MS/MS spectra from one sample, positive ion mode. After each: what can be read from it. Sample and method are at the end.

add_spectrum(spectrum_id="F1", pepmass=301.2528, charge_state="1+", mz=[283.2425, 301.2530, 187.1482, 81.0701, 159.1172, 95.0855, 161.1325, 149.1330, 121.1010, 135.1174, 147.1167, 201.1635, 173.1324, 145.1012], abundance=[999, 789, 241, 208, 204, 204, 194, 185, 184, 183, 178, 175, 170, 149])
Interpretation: Composition C21H33O+; not identified further. (p = 1.00). It comes off at 4.3 min.
Annotated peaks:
301.2530 C21H33O+ (precursor)
283.2425 C21H31+ (H2O lost)
201.1635 C15H21+ (C6H12O lost)
187.1482 C14H19+ (C7H14O lost)
173.1324 C13H17+ (C8H16O lost)
161.1325 C12H17+ (C9H16O lost)
159.1172 C12H15+ (C9H18O lost)
149.1330 C11H17+ (C10H16O lost)
147.1167 C11H15+ (C10H18O lost)
145.1012 C11H13+ (C10H20O lost)
135.1174 C10H15+ (C11H18O lost)
121.1010 C9H13+ (C12H20O lost)
95.0855 C7H11+
81.0701 C6H9+

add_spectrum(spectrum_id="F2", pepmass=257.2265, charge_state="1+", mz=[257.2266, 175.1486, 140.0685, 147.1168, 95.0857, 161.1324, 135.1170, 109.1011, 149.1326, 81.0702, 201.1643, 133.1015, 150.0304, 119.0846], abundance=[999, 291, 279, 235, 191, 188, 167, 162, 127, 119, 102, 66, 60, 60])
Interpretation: Composition C19H29+; not identified further. (p = 1.00). It comes off at 4.3 min.
Candidates, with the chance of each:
0.30 Androstane-3,17-diol, CC12CCC3C(CCC4CC(O)CCC43C)C1CCC2O as [M+H-2H2O]+
0.11 Androstenol, CC12C=CCC1C1CCC3CC(O)CCC3(C)C1CC2 as [M+H-H2O]+
0.09 CC12CCCC=C1CCC1C2CCC2(C)C(O)CCC12 as [M+H-H2O]+
0.04 CC12CCCCC1=CCC1C2=CCC2(C)CCCC12 as [M+H]+
0.46 something else
Annotated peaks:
257.2266 C19H29+ (precursor)
201.1643 C15H21+ (C4H8 lost)
175.1486 C13H19+ (C6H10 lost)
161.1324 C12H17+ (C7H12 lost)
149.1326 C11H17+ (C8H12 lost)
147.1168 C11H15+ (C8H14 lost)
135.1170 C10H15+ (C9H14 lost)
133.1015 C10H13+ (C9H16 lost)
119.0846 C9H11+ (C10H18 lost)
109.1011 C8H13+ (C11H16 lost)
95.0857 C7H11+ (C12H18 lost)
81.0702 C6H9+ (C13H20 lost)

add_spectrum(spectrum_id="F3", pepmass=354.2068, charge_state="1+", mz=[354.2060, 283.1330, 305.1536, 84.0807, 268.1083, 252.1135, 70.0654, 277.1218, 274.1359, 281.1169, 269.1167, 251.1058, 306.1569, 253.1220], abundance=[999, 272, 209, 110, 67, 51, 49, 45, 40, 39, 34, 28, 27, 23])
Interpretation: Composition C22H28NO3+; not identified further. (p = 0.98). It comes off at 4.6 min.
Annotated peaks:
354.2060 C22H28NO3+ (precursor)
305.1536 C21H21O2+ (CH7NO lost)
283.1330 C18H19O3+ (C4H9N lost)
281.1169 C18H17O3+ (C4H11N lost)
277.1218 C19H17O2+ (C3H11NO lost)
274.1359 C20H18O+•
269.1167 C17H17O3+ (C5H11N lost)
253.1220 C17H17O2+ (C5H11NO lost)
84.0807 C5H10N+
70.0654 C4H8N+

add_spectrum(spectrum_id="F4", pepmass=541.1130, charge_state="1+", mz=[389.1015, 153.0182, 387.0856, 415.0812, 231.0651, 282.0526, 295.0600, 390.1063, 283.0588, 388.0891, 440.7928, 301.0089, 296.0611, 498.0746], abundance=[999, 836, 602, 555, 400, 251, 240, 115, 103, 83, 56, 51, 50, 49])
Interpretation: Tentative: Volkensiflavone (C30H20O10, [M+H]+), O=C1c2c(O)cc(O)cc2OC(c2ccc(O)cc2)C1c1c(O)cc(O)c2c(=O)cc(-c3ccc(O)cc3)oc12, or a close isomer. It comes off at 4.8 min.
Annotated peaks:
415.0812 C24H15O7+ (C6H6O3 lost)
389.1015 C23H17O6+ (C7H4O4 lost)
387.0856 C23H15O6+ (C7H6O4 lost)
295.0600 C17H11O5+
231.0651 C13H11O4+
153.0182 C7H5O4+

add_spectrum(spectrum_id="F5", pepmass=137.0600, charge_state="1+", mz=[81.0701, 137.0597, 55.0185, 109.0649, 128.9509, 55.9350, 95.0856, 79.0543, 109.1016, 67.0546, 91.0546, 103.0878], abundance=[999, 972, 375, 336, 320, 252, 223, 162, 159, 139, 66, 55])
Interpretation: Composition C8H9O2+; not identified further. (p = 1.00). It comes off at 5.0 min.
Annotated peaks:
137.0597 C8H9O2+ (precursor)
109.0649 C7H9O+ (CO lost)
91.0546 C7H7+ (CH2O2 lost)
81.0701 C6H9+ (C2O2 lost)
79.0543 C6H7+ (C2H2O2 lost)
67.0546 C5H7+ (C3H2O2 lost)
55.0185 C3H3O+ (C5H6O lost)

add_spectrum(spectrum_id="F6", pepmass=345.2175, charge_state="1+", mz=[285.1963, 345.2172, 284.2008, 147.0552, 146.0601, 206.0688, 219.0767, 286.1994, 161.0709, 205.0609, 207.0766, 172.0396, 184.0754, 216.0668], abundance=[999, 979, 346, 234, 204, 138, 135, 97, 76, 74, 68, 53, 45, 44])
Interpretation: Ion C20H29N2O3+, likely [M+H]+ of C20H28N2O3; structure open. (p = 0.86). It comes off at 5.1 min.
Annotated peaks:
345.2172 C20H29N2O3+ (precursor)
285.1963 C18H25N2O+ (C2H4O2 lost)
284.2008 C19H26NO+ (CH3NO2 lost)
219.0767 C11H11N2O3+ (C9H18 lost)
207.0766 C10H11N2O3+ (C10H18 lost)
206.0688 C10H10N2O3+•
205.0609 C10H9N2O3+ (C10H20 lost)
184.0754 C12H10NO+ (C8H19NO2 lost)
172.0396 C10H6NO2+ (C10H23NO lost)
161.0709 C9H9N2O+ (C11H20O2 lost)
147.0552 C8H7N2O+ (C12H22O2 lost)
146.0601 C9H8NO+ (C11H21NO2 lost)

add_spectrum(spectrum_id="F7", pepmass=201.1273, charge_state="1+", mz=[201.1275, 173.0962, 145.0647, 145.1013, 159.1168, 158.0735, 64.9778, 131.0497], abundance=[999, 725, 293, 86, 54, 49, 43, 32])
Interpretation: Composition C14H17O+; not identified further. (p = 1.00). It comes off at 5.1 min.
Annotated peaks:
201.1275 C14H17O+ (precursor)
173.0962 C12H13O+ (C2H4 lost)
159.1168 C12H15+ (C2H2O lost)
145.1013 C11H13+ (C3H4O lost)
145.0647 C10H9O+ (C4H8 lost)
131.0497 C9H7O+ (C5H10 lost)

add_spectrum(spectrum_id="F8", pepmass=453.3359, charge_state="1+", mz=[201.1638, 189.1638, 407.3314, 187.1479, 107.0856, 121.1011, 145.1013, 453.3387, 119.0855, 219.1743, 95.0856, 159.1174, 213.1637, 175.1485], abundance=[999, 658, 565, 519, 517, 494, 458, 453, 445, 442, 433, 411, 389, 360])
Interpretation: Composition C30H45O3+; not identified further. (p = 1.00). It comes off at 5.3 min.
Annotated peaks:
453.3387 C30H45O3+ (precursor)
407.3314 C29H43O+ (CH2O2 lost)
219.1743 C15H23O+
213.1637 C16H21+
201.1638 C15H21+
189.1638 C14H21+
187.1479 C14H19+
175.1485 C13H19+
159.1174 C12H15+
145.1013 C11H13+
121.1011 C9H13+
119.0855 C9H11+
107.0856 C8H11+
95.0856 C7H11+

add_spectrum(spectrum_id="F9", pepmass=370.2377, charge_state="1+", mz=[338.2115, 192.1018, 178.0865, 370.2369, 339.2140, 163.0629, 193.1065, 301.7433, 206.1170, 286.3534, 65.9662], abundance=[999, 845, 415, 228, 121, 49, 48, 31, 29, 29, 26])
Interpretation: Ion C23H32NO3+, likely [M+H]+ of C23H31NO3; structure open. (p = 0.96). It comes off at 5.3 min.
Candidates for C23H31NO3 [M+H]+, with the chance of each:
0.19 COc1c(C)[nH]c2c(c1=O)C(CCCCCc1ccccc1)CCC2OC
0.06 COc1c(C)n(OC)c2c(c1=O)C(CCCCCc1ccccc1)CCC2
0.75 something else
Annotated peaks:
370.2369 C23H32NO3+ (precursor)
338.2115 C22H28NO2+ (CH4O lost)
192.1018 C11H14NO2+ (C12H18O lost)
178.0865 C10H12NO2+ (C13H20O lost)

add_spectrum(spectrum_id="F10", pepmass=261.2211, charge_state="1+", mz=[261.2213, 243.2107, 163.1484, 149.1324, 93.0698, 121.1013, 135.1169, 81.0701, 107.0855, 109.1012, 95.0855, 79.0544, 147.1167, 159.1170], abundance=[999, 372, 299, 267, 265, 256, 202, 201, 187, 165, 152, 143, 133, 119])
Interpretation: Composition C18H29O+; not identified further. (p = 1.00). It comes off at 5.5 min.
Annotated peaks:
261.2213 C18H29O+ (precursor)
243.2107 C18H27+ (H2O lost)
163.1484 C12H19+ (C6H10O lost)
159.1170 C12H15+ (C6H14O lost)
149.1324 C11H17+ (C7H12O lost)
147.1167 C11H15+ (C7H14O lost)
135.1169 C10H15+ (C8H14O lost)
121.1013 C9H13+ (C9H16O lost)
109.1012 C8H13+ (C10H16O lost)
107.0855 C8H11+ (C10H18O lost)
95.0855 C7H11+ (C11H18O lost)
93.0698 C7H9+ (C11H20O lost)
81.0701 C6H9+ (C12H20O lost)
79.0544 C6H7+ (C12H22O lost)

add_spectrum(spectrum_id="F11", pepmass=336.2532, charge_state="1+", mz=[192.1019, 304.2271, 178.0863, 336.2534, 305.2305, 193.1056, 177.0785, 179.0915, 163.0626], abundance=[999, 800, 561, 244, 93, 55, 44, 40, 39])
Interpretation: Ion C20H34NO3+, likely [M+H]+ of C20H33NO3; structure open. (p = 0.99). It comes off at 5.6 min.
Candidates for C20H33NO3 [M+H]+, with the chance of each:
0.19 CCCCCCCCC1CCC(OC)c2[nH]c(C)c(OC)c(=O)c21
0.09 CCCCCCCCC1CCCc2c1c(=O)c(OC)c(C)n2OC
0.72 something else
Annotated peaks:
336.2534 C20H34NO3+ (precursor)
304.2271 C19H30NO2+ (CH4O lost)
192.1019 C11H14NO2+ (C9H20O lost)
178.0863 C10H12NO2+ (C10H22O lost)

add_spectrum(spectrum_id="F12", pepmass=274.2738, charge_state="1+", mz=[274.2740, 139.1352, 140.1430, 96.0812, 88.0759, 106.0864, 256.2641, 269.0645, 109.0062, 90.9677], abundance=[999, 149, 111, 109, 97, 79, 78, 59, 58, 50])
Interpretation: Composition C16H36NO2+; not identified further. (p = 1.00). It comes off at 5.7 min.
Annotated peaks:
274.2740 C16H36NO2+ (precursor)
256.2641 C16H34NO+ (H2O lost)

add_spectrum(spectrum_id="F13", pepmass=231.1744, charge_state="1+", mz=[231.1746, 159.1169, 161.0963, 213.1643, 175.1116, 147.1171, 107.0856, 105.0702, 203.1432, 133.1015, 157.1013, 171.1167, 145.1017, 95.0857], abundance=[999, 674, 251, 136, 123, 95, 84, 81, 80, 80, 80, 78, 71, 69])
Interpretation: Composition C16H23O+; not identified further. (p = 0.99). It comes off at 5.8 min.
Annotated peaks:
231.1746 C16H23O+ (precursor)
213.1643 C16H21+ (H2O lost)
203.1432 C14H19O+ (C2H4 lost)
175.1116 C12H15O+ (C4H8 lost)
171.1167 C13H15+ (C3H8O lost)
161.0963 C11H13O+ (C5H10 lost)
159.1169 C12H15+ (C4H8O lost)
157.1013 C12H13+ (C4H10O lost)
147.1171 C11H15+ (C5H8O lost)
145.1017 C11H13+ (C5H10O lost)
133.1015 C10H13+ (C6H10O lost)
107.0856 C8H11+ (C8H12O lost)
105.0702 C8H9+ (C8H14O lost)
95.0857 C7H11+ (C9H12O lost)

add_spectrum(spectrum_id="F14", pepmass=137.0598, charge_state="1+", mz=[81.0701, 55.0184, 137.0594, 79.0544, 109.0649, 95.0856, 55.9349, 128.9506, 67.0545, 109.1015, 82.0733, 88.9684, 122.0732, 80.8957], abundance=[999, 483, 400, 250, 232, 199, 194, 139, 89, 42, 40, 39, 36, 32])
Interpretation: Composition C8H9O2+; not identified further. (p = 1.00). It comes off at 5.8 min.
Annotated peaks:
137.0594 C8H9O2+ (precursor)
109.0649 C7H9O+ (CO lost)
81.0701 C6H9+ (C2O2 lost)
79.0544 C6H7+ (C2H2O2 lost)
67.0545 C5H7+ (C3H2O2 lost)
55.0184 C3H3O+ (C5H6O lost)

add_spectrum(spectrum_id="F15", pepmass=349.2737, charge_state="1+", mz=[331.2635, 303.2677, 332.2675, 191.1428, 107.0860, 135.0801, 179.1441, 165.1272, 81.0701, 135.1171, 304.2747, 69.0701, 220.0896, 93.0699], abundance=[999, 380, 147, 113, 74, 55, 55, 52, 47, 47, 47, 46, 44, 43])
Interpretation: Composition C22H37O3+; not identified further. (p = 1.00). It comes off at 5.9 min.
Annotated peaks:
331.2635 C22H35O2+ (H2O lost)
303.2677 C21H35O+ (CH2O2 lost)
191.1428 C13H19O+ (C9H18O2 lost)
165.1272 C11H17O+ (C11H20O2 lost)
135.1171 C10H15+
135.0801 C9H11O+
107.0860 C8H11+
93.0699 C7H9+
81.0701 C6H9+
69.0701 C5H9+

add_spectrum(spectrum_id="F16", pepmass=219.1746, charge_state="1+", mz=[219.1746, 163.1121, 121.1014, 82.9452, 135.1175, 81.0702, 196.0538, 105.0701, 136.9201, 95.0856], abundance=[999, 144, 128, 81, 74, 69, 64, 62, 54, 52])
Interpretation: Composition C15H23O+; not identified further. (p = 0.97). It comes off at 6.2 min.
Candidates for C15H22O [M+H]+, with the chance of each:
0.14 2,2,7,7-tetramethyltricyclo[6.2.1.01,6]undec-5-en-11-one, CC1(C)C2=CCCC(C)(C)C23CCC1C3=O
0.08 C=C1CCCC(C)(C)C12CC=C(C=O)CC2
0.04 C=C1CCC(C(C)C)C12CC=C(C=O)CC2
0.74 something else
Annotated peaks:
219.1746 C15H23O+ (precursor)
163.1121 C11H15O+ (C4H8 lost)
135.1175 C10H15+ (C5H8O lost)
121.1014 C9H13+ (C6H10O lost)
105.0701 C8H9+ (C7H14O lost)
95.0856 C7H11+ (C8H12O lost)
81.0702 C6H9+ (C9H14O lost)

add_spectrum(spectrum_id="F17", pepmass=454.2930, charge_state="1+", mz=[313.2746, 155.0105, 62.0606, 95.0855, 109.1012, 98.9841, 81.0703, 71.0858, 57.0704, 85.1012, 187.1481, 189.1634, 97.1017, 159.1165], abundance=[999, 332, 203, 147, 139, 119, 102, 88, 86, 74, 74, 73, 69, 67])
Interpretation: LPE 16:0, C21H44NO7P, [M+H]+; lysophosphatidylethanolamine by its class-specific fragments. It comes off at 6.2 min.
Annotated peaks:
313.2746 C19H37O3+ (C2H8NO4P lost)
189.1634 C14H21+
187.1481 C14H19+
159.1165 C12H15+
155.0105 C3H8O5P+
109.1012 C8H13+
98.9841 H4O4P+
97.1017 C7H13+
95.0855 C7H11+
85.1012 C6H13+
81.0703 C6H9+
71.0858 C5H11+
62.0606 C2H8NO+
57.0704 C4H9+

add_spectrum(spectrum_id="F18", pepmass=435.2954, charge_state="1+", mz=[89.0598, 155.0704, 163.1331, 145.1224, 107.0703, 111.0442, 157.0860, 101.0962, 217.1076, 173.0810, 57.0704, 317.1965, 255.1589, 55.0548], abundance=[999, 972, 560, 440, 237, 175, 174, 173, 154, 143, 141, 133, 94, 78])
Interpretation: Putatively Bis[2-(2-butoxyethoxy)ethyl] hexandioate (C22H42O8, [M+H]+): C(CCCC(=O)OCCOCCOCCCC)C(=O)OCCOCCOCCCC. It comes off at 6.3 min.
Annotated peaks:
317.1965 C16H29O6+ (C6H14O2 lost)
217.1076 C10H17O5+
173.0810 C8H13O4+
163.1331 C8H19O3+
157.0860 C8H13O3+
155.0704 C8H11O3+
145.1224 C8H17O2+
111.0442 C6H7O2+
107.0703 C4H11O3+
101.0962 C6H13O+
89.0598 C4H9O2+
57.0704 C4H9+
55.0548 C4H7+

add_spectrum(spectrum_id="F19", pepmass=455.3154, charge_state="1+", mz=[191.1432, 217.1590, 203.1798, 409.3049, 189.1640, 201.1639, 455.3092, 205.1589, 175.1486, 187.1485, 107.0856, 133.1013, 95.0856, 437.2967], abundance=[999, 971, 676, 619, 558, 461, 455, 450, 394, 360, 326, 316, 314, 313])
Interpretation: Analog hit: Asiatic Acid | CC1CCC2(C(=O)O)CCC3(C)C(=CCC4C5(C)CC(O)C(O)C(C)(CO)C5CCC43C)C2C1C | [M+H-H2O]+ | delta -16.0313 | -CH4. That gives C29H43O4+. The link is tentative. It comes off at 6.4 min.
Annotated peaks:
205.1589 C14H21O+
203.1798 C15H23+
201.1639 C15H21+
191.1432 C13H19O+
189.1640 C14H21+
187.1485 C14H19+
175.1486 C13H19+
133.1013 C10H13+
107.0856 C8H11+
95.0856 C7H11+

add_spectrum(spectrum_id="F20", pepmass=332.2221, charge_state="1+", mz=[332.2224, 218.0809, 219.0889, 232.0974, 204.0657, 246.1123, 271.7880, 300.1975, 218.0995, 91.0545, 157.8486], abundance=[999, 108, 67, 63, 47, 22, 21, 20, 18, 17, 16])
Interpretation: Composition C20H30NO3+; not identified further. (p = 1.00). It comes off at 6.5 min.
Annotated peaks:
332.2224 C20H30NO3+ (precursor)
246.1123 C14H16NO3+ (C6H14 lost)
232.0974 C13H14NO3+ (C7H16 lost)
219.0889 C12H13NO3+•
218.0809 C12H12NO3+ (C8H18 lost)
204.0657 C11H10NO3+ (C9H20 lost)
91.0545 C7H7+

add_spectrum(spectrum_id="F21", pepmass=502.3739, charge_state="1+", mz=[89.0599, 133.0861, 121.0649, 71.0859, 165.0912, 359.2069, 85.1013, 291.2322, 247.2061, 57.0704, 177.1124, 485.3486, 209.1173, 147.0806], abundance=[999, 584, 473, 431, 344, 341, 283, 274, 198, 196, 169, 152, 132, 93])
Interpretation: Composition C27H52NO7+; not identified further. (p = 1.00). It comes off at 6.8 min.
Annotated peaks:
485.3486 C27H49O7+ (NH3 lost)
359.2069 C18H31O7+ (C9H21N lost)
247.2061 C17H27O+
209.1173 C12H17O3+
165.0912 C10H13O2+
147.0806 C10H11O+
121.0649 C8H9O+
85.1013 C6H13+
71.0859 C5H11+
57.0704 C4H9+

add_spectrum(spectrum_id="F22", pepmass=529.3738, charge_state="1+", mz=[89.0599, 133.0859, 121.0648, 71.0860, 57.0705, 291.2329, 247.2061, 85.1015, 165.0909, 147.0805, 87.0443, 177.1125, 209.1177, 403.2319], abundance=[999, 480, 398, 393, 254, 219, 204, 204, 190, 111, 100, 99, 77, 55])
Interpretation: Ion C29H53O8+, likely [M+H]+ of C29H52O8; structure open. Class: Phenol ethers. (p = 0.98). It comes off at 6.8 min.
Candidates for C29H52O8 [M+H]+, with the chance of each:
0.43 CCCCCCCCCc1ccc(OCCOCCOCCOCCOCCOCCOCCO)cc1
0.05 CCCCCCC(C)(C)c1ccc(OCCOCCOCCOCCOCCOCCOCCO)cc1
0.03 CCCCCCCCCc1ccccc1OCCOCCOCCOCCOCCOCCOCCO
0.49 something else
Annotated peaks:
403.2319 C20H35O8+ (C9H18 lost)
291.2329 C19H31O2+
247.2061 C17H27O+
209.1177 C12H17O3+
165.0909 C10H13O2+
147.0805 C10H11O+
121.0648 C8H9O+
87.0443 C4H7O2+
85.1015 C6H13+
71.0860 C5H11+
57.0705 C4H9+

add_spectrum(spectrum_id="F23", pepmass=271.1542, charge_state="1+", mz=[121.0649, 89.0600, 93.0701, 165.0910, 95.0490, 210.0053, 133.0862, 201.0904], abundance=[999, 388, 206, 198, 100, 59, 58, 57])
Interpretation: Composition C14H23O5+; not identified further. (p = 1.00). It comes off at 6.9 min.
Annotated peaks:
201.0904 C13H13O2+ (CH10O3 lost)
165.0910 C10H13O2+ (C4H10O3 lost)
133.0862 C6H13O3+ (C8H10O2 lost)
121.0649 C8H9O+ (C6H14O4 lost)
95.0490 C6H7O+ (C8H16O4 lost)
93.0701 C7H9+ (C7H14O5 lost)
89.0600 C4H9O2+ (C10H14O3 lost)

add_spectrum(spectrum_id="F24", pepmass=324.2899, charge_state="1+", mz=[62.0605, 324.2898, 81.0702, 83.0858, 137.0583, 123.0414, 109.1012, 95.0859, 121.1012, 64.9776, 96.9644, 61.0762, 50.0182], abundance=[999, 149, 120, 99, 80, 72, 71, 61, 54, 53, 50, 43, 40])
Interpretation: N-acylethanolamine; NAE 18:2; C20H37NO2; [M+H]+. It comes off at 6.9 min.
Annotated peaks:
324.2898 C20H38NO2+ (precursor)
121.1012 C9H13+
109.1012 C8H13+
95.0859 C7H11+
83.0858 C6H11+
81.0702 C6H9+
62.0605 C2H8NO+

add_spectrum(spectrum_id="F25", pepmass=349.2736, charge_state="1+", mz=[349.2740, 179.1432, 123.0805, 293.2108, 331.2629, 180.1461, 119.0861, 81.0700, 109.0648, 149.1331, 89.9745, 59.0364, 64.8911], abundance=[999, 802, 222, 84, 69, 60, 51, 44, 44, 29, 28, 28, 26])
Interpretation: Composition C22H37O3+; not identified further. (p = 1.00). It comes off at 6.9 min.
Annotated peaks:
349.2740 C22H37O3+ (precursor)
331.2629 C22H35O2+ (H2O lost)
293.2108 C18H29O3+ (C4H8 lost)
179.1432 C12H19O+ (C10H18O2 lost)
123.0805 C8H11O+
119.0861 C9H11+
109.0648 C7H9O+
81.0700 C6H9+

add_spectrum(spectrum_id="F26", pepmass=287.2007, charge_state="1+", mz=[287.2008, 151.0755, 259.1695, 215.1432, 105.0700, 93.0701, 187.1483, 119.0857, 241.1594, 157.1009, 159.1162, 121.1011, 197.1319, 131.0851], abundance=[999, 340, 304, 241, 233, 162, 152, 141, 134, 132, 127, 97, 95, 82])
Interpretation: Composition C19H27O2+; not identified further. (p = 0.99). It comes off at 7.0 min.
Annotated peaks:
287.2008 C19H27O2+ (precursor)
259.1695 C17H23O2+ (C2H4 lost)
241.1594 C17H21O+ (C2H6O lost)
215.1432 C15H19O+ (C4H8O lost)
197.1319 C15H17+ (C4H10O2 lost)
187.1483 C14H19+ (C5H8O2 lost)
159.1162 C12H15+ (C7H12O2 lost)
157.1009 C12H13+ (C7H14O2 lost)
151.0755 C9H11O2+ (C10H16 lost)
131.0851 C10H11+ (C9H16O2 lost)
121.1011 C9H13+ (C10H14O2 lost)
119.0857 C9H11+ (C10H16O2 lost)
105.0700 C8H9+ (C11H18O2 lost)
93.0701 C7H9+ (C12H18O2 lost)

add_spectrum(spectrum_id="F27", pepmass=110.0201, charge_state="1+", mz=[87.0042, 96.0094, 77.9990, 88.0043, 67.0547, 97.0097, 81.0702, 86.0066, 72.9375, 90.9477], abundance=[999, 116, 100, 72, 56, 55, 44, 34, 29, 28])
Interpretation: Not annotated. It comes off at 7.1 min.

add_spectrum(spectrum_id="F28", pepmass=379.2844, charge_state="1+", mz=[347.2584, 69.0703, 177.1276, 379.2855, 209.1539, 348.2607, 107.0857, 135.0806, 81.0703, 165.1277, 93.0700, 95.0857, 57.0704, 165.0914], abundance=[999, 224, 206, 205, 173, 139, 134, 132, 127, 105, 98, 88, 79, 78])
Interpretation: Composition C23H39O4+; not identified further. (p = 0.99). It comes off at 7.3 min.
Annotated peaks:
379.2855 C23H39O4+ (precursor)
347.2584 C22H35O3+ (CH4O lost)
209.1539 C13H21O2+ (C10H18O2 lost)
177.1276 C12H17O+
165.1277 C11H17O+
165.0914 C10H13O2+
135.0806 C9H11O+
107.0857 C8H11+
95.0857 C7H11+
93.0700 C7H9+
81.0703 C6H9+
69.0703 C5H9+
57.0704 C4H9+

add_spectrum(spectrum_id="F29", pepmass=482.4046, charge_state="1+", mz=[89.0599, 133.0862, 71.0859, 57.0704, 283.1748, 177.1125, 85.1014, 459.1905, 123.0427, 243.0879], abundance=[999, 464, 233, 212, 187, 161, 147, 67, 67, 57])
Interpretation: Ion C25H56NO7+, likely [M+NH4]+ of C25H52O7; structure open. (p = 0.97). It comes off at 7.3 min.
Candidates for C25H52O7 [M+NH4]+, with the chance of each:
0.30 CCCCCCCCCCCCCOCCOCCOCCOCCOCCOCCO
0.11 CC(C)CCCCCCCCCCOCCOCCOCCOCCOCCOCCO
0.59 something else
Annotated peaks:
283.1748 C12H27O7+ (C13H29N lost)
85.1014 C6H13+
71.0859 C5H11+
57.0704 C4H9+

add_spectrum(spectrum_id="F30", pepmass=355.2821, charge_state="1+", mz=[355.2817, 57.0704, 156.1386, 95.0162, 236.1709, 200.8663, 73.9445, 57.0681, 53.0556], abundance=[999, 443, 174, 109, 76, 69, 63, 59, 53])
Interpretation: Unknown. It comes off at 7.5 min.

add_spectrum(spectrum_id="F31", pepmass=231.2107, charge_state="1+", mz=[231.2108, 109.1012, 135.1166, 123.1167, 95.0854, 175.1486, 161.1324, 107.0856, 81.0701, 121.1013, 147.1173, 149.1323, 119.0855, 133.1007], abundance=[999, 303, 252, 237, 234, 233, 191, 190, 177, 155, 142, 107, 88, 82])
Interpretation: Composition C17H27+; not identified further. (p = 1.00). It comes off at 8.0 min.
Candidates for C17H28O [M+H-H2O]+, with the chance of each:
0.05 OC1(C2CCC3CCCCC3C2)C2CCCCC21
0.05 8-(cyclohepten-1-yl)spiro[4.5]decan-8-ol, OC1(C2=CCCCCC2)CCC2(CCCC2)CC1
0.04 di(cycloocten-1-yl)methanol, OC(C1=CCCCCCC1)C1=CCCCCCC1
0.86 something else
Annotated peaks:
231.2108 C17H27+ (precursor)
175.1486 C13H19+ (C4H8 lost)
161.1324 C12H17+ (C5H10 lost)
149.1323 C11H17+ (C6H10 lost)
147.1173 C11H15+ (C6H12 lost)
135.1166 C10H15+ (C7H12 lost)
133.1007 C10H13+ (C7H14 lost)
123.1167 C9H15+ (C8H12 lost)
121.1013 C9H13+ (C8H14 lost)
119.0855 C9H11+ (C8H16 lost)
109.1012 C8H13+ (C9H14 lost)
107.0856 C8H11+ (C9H16 lost)
95.0854 C7H11+ (C10H16 lost)
81.0701 C6H9+ (C11H18 lost)

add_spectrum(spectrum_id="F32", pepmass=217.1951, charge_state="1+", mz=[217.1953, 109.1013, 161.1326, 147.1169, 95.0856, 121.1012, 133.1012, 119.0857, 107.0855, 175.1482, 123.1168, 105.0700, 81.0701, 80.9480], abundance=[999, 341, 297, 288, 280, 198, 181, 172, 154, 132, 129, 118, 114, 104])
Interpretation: Composition C16H25+; not identified further. (p = 1.00). It comes off at 8.0 min.
Annotated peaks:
217.1953 C16H25+ (precursor)
175.1482 C13H19+ (C3H6 lost)
161.1326 C12H17+ (C4H8 lost)
147.1169 C11H15+ (C5H10 lost)
133.1012 C10H13+ (C6H12 lost)
123.1168 C9H15+ (C7H10 lost)
121.1012 C9H13+ (C7H12 lost)
119.0857 C9H11+ (C7H14 lost)
109.1013 C8H13+ (C8H12 lost)
107.0855 C8H11+ (C8H14 lost)
105.0700 C8H9+ (C8H16 lost)
95.0856 C7H11+ (C9H14 lost)
81.0701 C6H9+ (C10H16 lost)

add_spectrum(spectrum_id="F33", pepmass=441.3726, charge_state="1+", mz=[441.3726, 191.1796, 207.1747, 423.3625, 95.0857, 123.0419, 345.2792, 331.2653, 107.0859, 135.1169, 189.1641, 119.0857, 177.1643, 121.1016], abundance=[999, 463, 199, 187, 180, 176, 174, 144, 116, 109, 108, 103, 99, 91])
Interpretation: Composition C30H49O2+; not identified further. (p = 1.00). It comes off at 8.4 min.
Annotated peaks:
441.3726 C30H49O2+ (precursor)
423.3625 C30H47O+ (H2O lost)
345.2792 C23H37O2+ (C7H12 lost)
207.1747 C14H23O+
191.1796 C14H23+
189.1641 C14H21+
177.1643 C13H21+
135.1169 C10H15+
121.1016 C9H13+
119.0857 C9H11+
107.0859 C8H11+
95.0857 C7H11+

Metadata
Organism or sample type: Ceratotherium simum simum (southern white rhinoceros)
Instrument: Q Exactive
Run details: method: C18 reverse phase, positive ESI, Q Exactive; sex: male; material: feces; extract: methanol-water (1:1); health: healthy
Study: SD Zoo - Rhino fecal samples 2019
Accession: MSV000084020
